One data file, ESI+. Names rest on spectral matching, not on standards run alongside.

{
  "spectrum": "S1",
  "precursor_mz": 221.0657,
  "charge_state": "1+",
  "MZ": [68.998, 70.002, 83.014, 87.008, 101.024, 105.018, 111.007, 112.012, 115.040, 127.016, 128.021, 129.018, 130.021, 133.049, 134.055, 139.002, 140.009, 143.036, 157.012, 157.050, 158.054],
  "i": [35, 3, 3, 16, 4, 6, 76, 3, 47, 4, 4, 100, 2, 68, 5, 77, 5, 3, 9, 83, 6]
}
Likely formula C8H12O7 ([M+H]+, ion C8H13O7+). Class: Carboxylic acids and derivatives. Eluted at 49 s.
Annotated peaks: 157.050: C7H9O4+ (CH2O2 + H2O lost) | 157.012: C6H5O5+ (C2H8O2 lost) | 133.049: C5H9O4+ (C3H4O3 lost) | 129.018: C5H5O4+ (C3H8O3 lost) | 115.040: C5H7O3+ | 111.007: C5H3O3+ | 105.018: C3H5O4+ | 101.024: C4H5O3+ | 87.008: C3H3O3+
Structure candidates for C8H12O7 [M+H]+, most likely first: 40% 2-(2-ethoxy-2-oxoethyl)-2-hydroxybutanedioic acid, CCOC(=O)CC(O)(CC(=O)O)C(=O)O | 4% Citronensauredimethylester, COC(=O)CC(O)(CC(=O)OC)C(=O)O | 3% 3-ethoxycarbonyl-3-hydroxypentanedioic acid, CCOC(=O)C(O)(CC(=O)O)CC(=O)O | 53% none of these

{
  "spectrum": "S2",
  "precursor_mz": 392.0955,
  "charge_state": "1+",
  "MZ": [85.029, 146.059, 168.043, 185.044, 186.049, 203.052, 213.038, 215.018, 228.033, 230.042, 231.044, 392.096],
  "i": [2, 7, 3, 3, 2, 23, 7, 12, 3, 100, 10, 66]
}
Likely formula C16H19NO9 ([M+Na]+, ion C16H19NNaO9+). Eluted at 34 s.
Annotated peaks: 392.096: precursor | 230.042: C10H9NNaO4+ | 213.038: C9H9O6+ | 203.052: C6H12NaO6+ | 146.059: C9H8NO+
Structure candidates for C16H19NO9 [M+Na]+, most likely first: 16% O=C(O)CC1(OC2OC(CO)C(O)C(O)C2O)C(=O)Nc2ccccc21 | 84% none of these

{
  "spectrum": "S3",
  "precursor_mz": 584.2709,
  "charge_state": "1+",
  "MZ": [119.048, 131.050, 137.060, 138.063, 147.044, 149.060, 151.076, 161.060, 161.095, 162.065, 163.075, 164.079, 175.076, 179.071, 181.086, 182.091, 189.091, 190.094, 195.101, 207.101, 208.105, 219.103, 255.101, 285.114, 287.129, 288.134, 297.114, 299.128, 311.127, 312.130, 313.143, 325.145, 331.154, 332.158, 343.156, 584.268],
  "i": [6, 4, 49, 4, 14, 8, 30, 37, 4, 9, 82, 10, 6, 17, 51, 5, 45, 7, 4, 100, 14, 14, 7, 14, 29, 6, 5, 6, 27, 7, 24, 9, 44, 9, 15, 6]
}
Likely formula C28H38O12 ([M+NH4]+, ion C28H42NO12+). Eluted at 173 s.
Annotated peaks: 584.268: precursor | 331.154: C19H23O5+ | 313.143: C19H21O4+ | 311.127: C19H19O4+ | 299.128: C18H19O4+ | 287.129: C17H19O4+ | 255.101: C16H15O3+ | 207.101: C12H15O3+ | 189.091: C12H13O2+ | 181.086: C10H13O3+ | 179.071: C10H11O3+ | 175.076: C11H11O2+ | 163.075: C10H11O2+ | 161.060: C10H9O2+ | 151.076: C9H11O2+ | 149.060: C9H9O2+ | 147.044: C9H7O2+ | 137.060: C8H9O2+ | 131.050: C9H7O+

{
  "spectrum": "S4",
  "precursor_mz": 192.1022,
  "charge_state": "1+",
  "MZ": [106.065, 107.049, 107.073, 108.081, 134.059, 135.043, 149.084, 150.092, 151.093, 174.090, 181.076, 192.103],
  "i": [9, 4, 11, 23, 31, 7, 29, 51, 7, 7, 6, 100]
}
Ion formula C11H14NO2+; adduct and structure open. Class: Pyridines and derivatives. Eluted at 163 s.
Annotated peaks: 192.103: precursor | 150.092: C9H12NO+ (C2H2O lost) | 149.084: C9H11NO+• | 134.059: C8H8NO+ (C3H6O lost) | 108.081: C7H10N+ (C4H4O2 lost) | 107.073: C7H9N+• | 107.049: C7H7O+ (C4H7NO lost) | 106.065: C7H8N+ (C4H6O2 lost)

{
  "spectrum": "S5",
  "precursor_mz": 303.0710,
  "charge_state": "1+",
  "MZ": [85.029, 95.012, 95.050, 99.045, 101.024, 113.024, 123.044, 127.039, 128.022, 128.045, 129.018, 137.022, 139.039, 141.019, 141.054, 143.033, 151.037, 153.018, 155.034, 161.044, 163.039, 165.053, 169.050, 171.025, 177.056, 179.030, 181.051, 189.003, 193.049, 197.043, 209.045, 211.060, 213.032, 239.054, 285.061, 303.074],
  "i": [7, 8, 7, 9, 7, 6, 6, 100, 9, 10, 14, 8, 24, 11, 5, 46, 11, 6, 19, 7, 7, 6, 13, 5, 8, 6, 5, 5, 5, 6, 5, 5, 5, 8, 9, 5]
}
Likely formula C12H14O9 ([M+H]+, ion C12H15O9+). Eluted at 29 s.
Annotated peaks: 303.074: precursor | 285.061: C12H13O8+ (H2O lost) | 239.054: C11H11O6+ (CH2O2 + H2O lost) | 211.060: C10H11O5+ (C2H4O4 lost) | 209.045: C10H9O5+ (C2H6O4 lost) | 193.049: C10H9O4+ | 189.003: C6H5O7+ | 177.056: C10H9O3+ | 169.050: C8H9O4+ | 163.039: C9H7O3+ | 161.044: C6H9O5+ | 155.034: C7H7O4+ | 153.018: C7H5O4+ | 143.033: C6H7O4+ | 141.019: C6H5O4+ | 139.039: C7H7O3+ | 129.018: C5H5O4+ | 127.039: C6H7O3+ | 123.044: C7H7O2+ | 113.024: C5H5O3+ | 101.024: C4H5O3+ | 99.045: C5H7O2+ | 95.050: C6H7O+ | 95.012: C5H3O2+ | 85.029: C4H5O2+
Structure candidates for C12H14O9 [M+H]+, most likely first: 15% O=C(O)C1OC(Oc2cc(O)cc(O)c2)C(O)C(O)C1O | 85% none of these

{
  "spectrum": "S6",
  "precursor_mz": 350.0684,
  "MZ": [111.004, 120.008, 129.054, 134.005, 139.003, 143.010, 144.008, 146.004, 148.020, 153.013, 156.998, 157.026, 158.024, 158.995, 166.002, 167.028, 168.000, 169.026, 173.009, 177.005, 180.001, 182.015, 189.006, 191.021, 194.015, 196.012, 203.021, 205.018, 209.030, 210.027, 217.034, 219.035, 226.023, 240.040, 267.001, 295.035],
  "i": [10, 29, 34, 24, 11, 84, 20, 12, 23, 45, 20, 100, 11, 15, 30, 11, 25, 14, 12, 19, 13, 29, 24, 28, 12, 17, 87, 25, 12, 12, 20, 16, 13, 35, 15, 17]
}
Not annotated. Eluted at 50 s.

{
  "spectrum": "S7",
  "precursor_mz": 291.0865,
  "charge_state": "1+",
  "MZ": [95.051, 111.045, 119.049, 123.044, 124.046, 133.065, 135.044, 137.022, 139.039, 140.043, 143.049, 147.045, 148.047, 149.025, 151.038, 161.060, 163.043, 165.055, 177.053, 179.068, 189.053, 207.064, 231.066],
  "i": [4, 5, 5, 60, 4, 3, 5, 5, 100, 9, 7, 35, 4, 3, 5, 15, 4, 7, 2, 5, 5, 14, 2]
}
[M+H]+ of epicatechin (C15H14O6); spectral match. Oc1cc(O)c2c(c1)OC(c1ccc(O)c(O)c1)C(O)C2 The spectrum does not separate it from 3`,4,4`,5,7-Pentahydroxyflavan (Oc1cc(O)c2c(c1)OC(c1ccc(O)c(O)c1)CC2O). (Flavonoids). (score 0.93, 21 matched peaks). Eluted at 99 s.
Annotated peaks: 207.064: C11H11O4+ (C4H4O2 lost) | 165.055: C9H9O3+ | 161.060: C10H9O2+ | 151.038: C8H7O3+ | 147.045: C9H7O2+ | 143.049: C10H7O+ | 139.039: C7H7O3+ | 137.022: C7H5O3+ | 135.044: C8H7O2+ | 133.065: C9H9O+ | 123.044: C7H7O2+ | 119.049: C8H7O+

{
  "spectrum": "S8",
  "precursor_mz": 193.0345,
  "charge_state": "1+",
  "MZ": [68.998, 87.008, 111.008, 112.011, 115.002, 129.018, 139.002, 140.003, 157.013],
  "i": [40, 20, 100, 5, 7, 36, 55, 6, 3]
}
Putatively Citric acid (C6H8O7, [M+H]+): O=C(O)CC(O)(CC(=O)O)C(=O)O. Class: Organic acids and derivatives > Carboxylic acids and derivatives. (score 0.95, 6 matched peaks). Eluted at 21 s.
Annotated peaks: 129.018: C5H5O4+ (CH2O2 + H2O lost) | 115.002: C4H3O4+ (C2H6O3 lost) | 111.008: C5H3O3+ (CH6O4 lost) | 87.008: C3H3O3+ | 68.998: C3HO2+

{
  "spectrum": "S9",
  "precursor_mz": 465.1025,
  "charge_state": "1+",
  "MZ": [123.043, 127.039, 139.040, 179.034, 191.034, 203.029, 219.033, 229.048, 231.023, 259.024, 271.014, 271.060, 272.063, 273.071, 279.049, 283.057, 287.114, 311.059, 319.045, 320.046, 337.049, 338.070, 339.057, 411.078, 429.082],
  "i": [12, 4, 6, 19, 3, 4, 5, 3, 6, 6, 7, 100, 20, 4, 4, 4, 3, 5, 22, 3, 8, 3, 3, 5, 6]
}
Ion formula C21H21O12+; adduct and structure open. Eluted at 107 s.
Annotated peaks: 429.082: C21H17O10+ (2 H2O lost) | 319.045: C15H11O8+ | 279.049: C13H11O7+ | 271.060: C15H11O5+ | 259.024: C13H7O6+ | 179.034: C9H7O4+ | 139.040: C7H7O3+ | 127.039: C6H7O3+ | 123.043: C7H7O2+

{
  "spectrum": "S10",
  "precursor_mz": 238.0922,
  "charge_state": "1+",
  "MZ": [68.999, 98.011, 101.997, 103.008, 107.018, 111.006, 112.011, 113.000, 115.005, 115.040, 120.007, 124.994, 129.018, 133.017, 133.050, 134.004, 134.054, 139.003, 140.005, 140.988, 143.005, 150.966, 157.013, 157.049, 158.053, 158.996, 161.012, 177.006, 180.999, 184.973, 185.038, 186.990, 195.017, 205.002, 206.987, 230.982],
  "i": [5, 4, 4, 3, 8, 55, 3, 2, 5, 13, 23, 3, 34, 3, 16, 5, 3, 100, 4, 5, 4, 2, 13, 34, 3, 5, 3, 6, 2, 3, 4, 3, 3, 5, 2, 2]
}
Ion formula C8H16NO7+; adduct and structure open. This ion alone may not settle the call. Eluted at 54 s.
Annotated peaks: 157.049: C7H9O4+ (CH7NO3 lost) | 157.013: C6H5O5+ (C2H11NO2 lost) | 133.050: C5H9O4+ | 129.018: C5H5O4+ | 115.040: C5H7O3+

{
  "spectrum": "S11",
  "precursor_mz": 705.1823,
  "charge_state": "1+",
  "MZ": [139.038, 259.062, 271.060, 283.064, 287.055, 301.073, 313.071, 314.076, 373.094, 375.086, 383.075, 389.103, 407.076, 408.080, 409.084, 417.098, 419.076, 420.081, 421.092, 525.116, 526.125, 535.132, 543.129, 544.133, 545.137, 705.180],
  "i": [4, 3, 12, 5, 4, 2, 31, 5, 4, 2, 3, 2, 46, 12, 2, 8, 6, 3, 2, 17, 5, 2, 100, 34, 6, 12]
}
Ion formula C36H33O15+; adduct and structure open. Eluted at 186 s.
Annotated peaks: 705.180: precursor | 543.129: C30H23O10+ | 525.116: C30H21O9+ | 419.076: C23H15O8+ | 417.098: C24H17O7+ | 407.076: C22H15O8+ | 313.071: C17H13O6+ | 271.060: C15H11O5+ | 139.038: C7H7O3+
Structure candidates, most likely first: 30% OCC1OC(Oc2cc3c(O)cc(O)c(C4c5c(O)cc(O)cc5OC(c5ccc(O)cc5)C4O)c3[o+]c2-c2ccc(O)cc2)C(O)C(O)C1O as [M]+ | 3% Diinsinin, O=C1CC(c2ccc(O)cc2)Oc2c1c(O)cc1c2C2CC(c3ccc(O)c(O)c3)(Oc3cc(OC4OC(CO)C(O)C(O)C4O)cc(O)c32)O1 as [M+H]+ | 67% none of these

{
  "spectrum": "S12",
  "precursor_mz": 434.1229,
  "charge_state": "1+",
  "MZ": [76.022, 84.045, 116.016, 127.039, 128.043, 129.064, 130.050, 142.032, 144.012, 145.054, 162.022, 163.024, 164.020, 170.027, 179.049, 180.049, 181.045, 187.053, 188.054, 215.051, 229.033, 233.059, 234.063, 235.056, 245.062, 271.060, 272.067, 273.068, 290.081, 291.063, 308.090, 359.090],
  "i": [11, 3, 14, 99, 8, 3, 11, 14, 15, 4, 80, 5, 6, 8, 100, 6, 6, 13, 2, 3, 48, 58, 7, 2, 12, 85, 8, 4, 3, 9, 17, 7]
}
Likely formula C16H23N3O9S ([M+H]+, ion C16H24N3O9S+). Class: Carboxylic acids and derivatives. Eluted at 32 s.
Annotated peaks: 359.090: C14H19N2O7S+ (C2H5NO2 lost) | 308.090: C10H18N3O6S+ | 272.067: C13H10N3O4+ | 245.062: C5H13N2O9+ | 180.049: C9H10NOS+ | 170.027: C7H8NO2S+ | 162.022: C5H8NO3S+ | 144.012: C5H6NO2S+ | 142.032: C6H8NOS+ | 130.050: C5H8NO3+ | 127.039: C6H7O3+ | 116.016: C4H6NOS+ | 76.022: C2H6NS+

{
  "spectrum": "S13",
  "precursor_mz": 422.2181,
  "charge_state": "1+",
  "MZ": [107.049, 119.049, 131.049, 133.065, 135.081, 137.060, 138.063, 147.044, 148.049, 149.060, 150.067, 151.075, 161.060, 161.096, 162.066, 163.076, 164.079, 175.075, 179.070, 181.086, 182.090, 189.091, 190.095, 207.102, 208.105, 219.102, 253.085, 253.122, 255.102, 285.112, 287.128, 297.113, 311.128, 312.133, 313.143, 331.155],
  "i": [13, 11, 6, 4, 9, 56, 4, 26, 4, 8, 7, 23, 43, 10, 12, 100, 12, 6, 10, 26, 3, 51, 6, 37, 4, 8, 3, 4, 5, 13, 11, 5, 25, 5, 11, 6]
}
Likely formula C22H28O7 ([M+NH4]+, ion C22H32NO7+). Eluted at 205 s.
Annotated peaks: 331.155: C19H23O5+ (C3H9NO2 lost) | 313.143: C19H21O4+ | 311.128: C19H19O4+ | 287.128: C17H19O4+ | 219.102: C13H15O3+ | 207.102: C12H15O3+ | 189.091: C12H13O2+ | 181.086: C10H13O3+ | 179.070: C10H11O3+ | 175.075: C11H11O2+ | 163.076: C10H11O2+ | 161.096: C11H13O+ | 161.060: C10H9O2+ | 151.075: C9H11O2+ | 149.060: C9H9O2+ | 147.044: C9H7O2+ | 137.060: C8H9O2+ | 135.081: C9H11O+ | 131.049: C9H7O+ | 119.049: C8H7O+ | 107.049: C7H7O+

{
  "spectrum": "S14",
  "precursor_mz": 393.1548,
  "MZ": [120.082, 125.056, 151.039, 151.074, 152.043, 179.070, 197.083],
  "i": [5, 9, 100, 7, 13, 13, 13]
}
No confident match or formula. Eluted at 173 s.

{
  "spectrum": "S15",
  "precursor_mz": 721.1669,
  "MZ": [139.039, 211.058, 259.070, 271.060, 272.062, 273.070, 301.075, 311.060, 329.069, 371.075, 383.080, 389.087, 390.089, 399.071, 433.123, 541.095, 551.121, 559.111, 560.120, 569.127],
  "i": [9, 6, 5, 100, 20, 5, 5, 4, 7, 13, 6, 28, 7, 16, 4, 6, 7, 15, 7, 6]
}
Unassigned. Eluted at 172 s.

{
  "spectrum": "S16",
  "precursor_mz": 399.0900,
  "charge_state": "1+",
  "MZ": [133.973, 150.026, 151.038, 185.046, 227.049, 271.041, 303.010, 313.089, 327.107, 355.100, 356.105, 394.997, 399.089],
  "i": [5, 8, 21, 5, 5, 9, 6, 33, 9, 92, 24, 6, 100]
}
Likely formula C15H20O11 ([M+Na]+, ion C15H20NaO11+). This ion alone may not settle the call. Eluted at 158 s.
Annotated peaks: 399.089: precursor | 355.100: C14H20NaO9+ (CO2 lost) | 313.089: C12H18NaO8+ (C3H2O3 lost) | 151.038: C6H8NaO3+

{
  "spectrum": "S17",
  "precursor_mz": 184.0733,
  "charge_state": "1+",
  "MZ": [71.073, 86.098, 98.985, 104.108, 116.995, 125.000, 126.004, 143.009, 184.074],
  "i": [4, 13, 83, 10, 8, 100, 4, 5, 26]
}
Ion formula C5H15NO4P+; adduct and structure open. Possibly formed in the source. Eluted at 17 s.
Annotated peaks: 184.074: precursor | 125.000: C2H6O4P+ (C3H9N lost) | 98.985: H4O4P+ (C5H11N lost)

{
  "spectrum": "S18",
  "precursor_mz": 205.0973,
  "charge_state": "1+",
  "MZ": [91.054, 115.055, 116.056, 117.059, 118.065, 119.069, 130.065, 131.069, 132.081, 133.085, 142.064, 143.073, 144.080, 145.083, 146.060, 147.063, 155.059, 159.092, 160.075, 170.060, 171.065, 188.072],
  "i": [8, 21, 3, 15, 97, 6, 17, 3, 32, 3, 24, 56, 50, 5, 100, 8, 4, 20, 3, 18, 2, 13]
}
[M+H]+, C11H12N2O2, NC(Cc1c[nH]c2ccccc12)C(=O)O, Tryptophan [level 2]. Belongs to Organoheterocyclic compounds / Indoles and derivatives. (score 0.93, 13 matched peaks). Eluted at 56 s.
Annotated peaks: 170.060: C11H8NO+ (H2O + NH3 lost) | 159.092: C10H11N2+ tryptophan immonium | 146.060: C9H8NO+ (C2H5NO lost) | 144.080: C10H10N+ (CH3NO2 lost) | 143.073: C10H9N+• | 142.064: C10H8N+ (CH5NO2 lost) | 132.081: C9H10N+ (C2H3NO2 lost) | 130.065: C9H8N+ indolylmethyl (quinolinium) | 118.065: C8H8N+ (C3H5NO2 lost) | 115.055: C9H7+ (C2H6N2O2 lost) | 91.054: C7H7+

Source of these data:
Source given for the study: food metagenome
Mass spectrometer: maXis
Preparation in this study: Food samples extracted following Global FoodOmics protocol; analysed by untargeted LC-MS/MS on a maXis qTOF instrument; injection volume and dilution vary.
Sample: method: dilution 1x; material: strawberry, self picked from field, washed and refrigerated
Study: GFOP - subsets - Qemistree
Tags: food, global foodomics
Accession: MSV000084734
